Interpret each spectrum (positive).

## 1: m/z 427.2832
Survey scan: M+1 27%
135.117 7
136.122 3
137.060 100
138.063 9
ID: Composition C27H39O4+; not identified further. Confidence 0.99. Retention 2.4 min. CE 20.
Peak assignments: m/z 137.060 C8H9O2+; m/z 135.117 C10H15+

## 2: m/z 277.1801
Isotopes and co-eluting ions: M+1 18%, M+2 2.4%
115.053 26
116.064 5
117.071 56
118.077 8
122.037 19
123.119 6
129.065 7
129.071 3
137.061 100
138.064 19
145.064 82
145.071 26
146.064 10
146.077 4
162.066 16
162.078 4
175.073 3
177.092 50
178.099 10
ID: Composition C17H25O3+; not identified further. Likely class: Phenols. Confidence 1.00. Retention 2.5 min. CE 20.
Peak assignments: m/z 177.092 C11H13O2+; m/z 145.064 C10H9O+; m/z 137.061 C8H9O2+; m/z 117.071 C9H9+; m/z 115.053 C9H7+

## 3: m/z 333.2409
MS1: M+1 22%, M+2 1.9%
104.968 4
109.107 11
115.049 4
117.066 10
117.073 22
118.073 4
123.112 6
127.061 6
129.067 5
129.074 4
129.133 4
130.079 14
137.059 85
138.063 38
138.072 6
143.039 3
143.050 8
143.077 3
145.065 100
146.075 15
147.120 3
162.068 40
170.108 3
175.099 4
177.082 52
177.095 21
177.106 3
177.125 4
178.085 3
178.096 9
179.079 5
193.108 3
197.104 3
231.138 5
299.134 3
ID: Composition C21H33O3+; not identified further. Likely class: Phenols. Confidence 0.99. Retention 2.9 min. CE 20.
Structure candidates for C21H34O4 [M+H-H2O]+, most likely first: 10-Gingerol, CCCCCCCCCC(O)CC(=O)CCc1ccc(O)c(OC)c1 (0.26); 5-hydroxy-1-(3-hydroxy-4-methoxyphenyl)tetradecan-3-one, CCCCCCCCCC(O)CC(=O)CCc1ccc(OC)c(O)c1 (in silico) (0.03); not listed (0.71)
Peak assignments: m/z 231.138 C15H19O2+; m/z 145.065 C10H9O+; m/z 143.050 C10H7O+; m/z 137.059 C8H9O2+

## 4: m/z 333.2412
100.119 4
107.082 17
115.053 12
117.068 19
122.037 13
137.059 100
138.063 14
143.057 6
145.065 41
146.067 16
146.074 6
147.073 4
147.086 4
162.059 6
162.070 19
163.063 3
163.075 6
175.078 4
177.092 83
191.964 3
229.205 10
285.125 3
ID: [M+H-H2O]+ of C21H34O4: 10-Gingerol, CCCCCCCCCC(O)CC(=O)CCc1ccc(O)c(OC)c1, or an isomer much like it. Likely class: Phenols. Confidence 0.91. Retention 2.9 min. CE 20.
Structure candidates for C21H34O4 [M+H-H2O]+, most likely first: 10-Gingerol, CCCCCCCCCC(O)CC(=O)CCc1ccc(O)c(OC)c1 (0.36); not listed (0.64)
Peak assignments: m/z 177.092 C11H13O2+; m/z 145.065 C10H9O+; m/z 137.059 C8H9O2+; m/z 117.068 C9H9+; m/z 115.053 C9H7+

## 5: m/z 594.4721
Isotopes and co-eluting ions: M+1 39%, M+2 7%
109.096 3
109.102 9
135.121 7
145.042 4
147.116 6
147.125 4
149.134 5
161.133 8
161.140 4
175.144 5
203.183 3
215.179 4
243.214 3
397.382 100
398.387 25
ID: [M+NH4]+ of C35H60O6: Daucosterol, CCC(CCC(C)C1CCC2C3CC=C4CC(OC5OC(CO)C(O)C(O)C5O)CCC4(C)C3CCC12C)C(C)C, or an isomer much like it. Likely class: Steroids and steroid derivatives. Confidence 0.94. Retention 3.4 min. CE 20.
Structure candidates for C35H60O6 [M+NH4]+, most likely first: Daucosterol, CCC(CCC(C)C1CCC2C3CC=C4CC(OC5OC(CO)C(O)C(O)C5O)CCC4(C)C3CCC12C)C(C)C (0.34); CCC(CCC(C)C1CCC2(C)C3CC=C4CC(OC5OC(CO)C(O)C(O)C5O)CCC4C3CCC12C)C(C)C (0.06); CCC(CCC(C)C1CCC2C3CC=C4CC(OC5C(O)C(O)OC(CO)C5O)CCC4(C)C3CCC12C)C(C)C (0.04); CCC(CCC(C)C1CCC2C3CC=C4C(OC5OC(CO)C(O)C(O)C5O)CCCC4(C)C3CCC12C)C(C)C (0.04); not listed (0.52)
Peak assignments: m/z 397.382 C29H49+; m/z 215.179 C16H23+; m/z 161.133 C12H17+; m/z 149.134 C11H17+; m/z 147.116 C11H15+; m/z 109.102 C8H13+

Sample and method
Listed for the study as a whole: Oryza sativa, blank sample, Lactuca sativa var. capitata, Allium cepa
Mass spectrometer: Waters Xevo G2 Q-Tof
This injection: tissue: rhizome; organism: Zingiber officinale
Dataset: Food lipidomics for 155 agricultural plant products
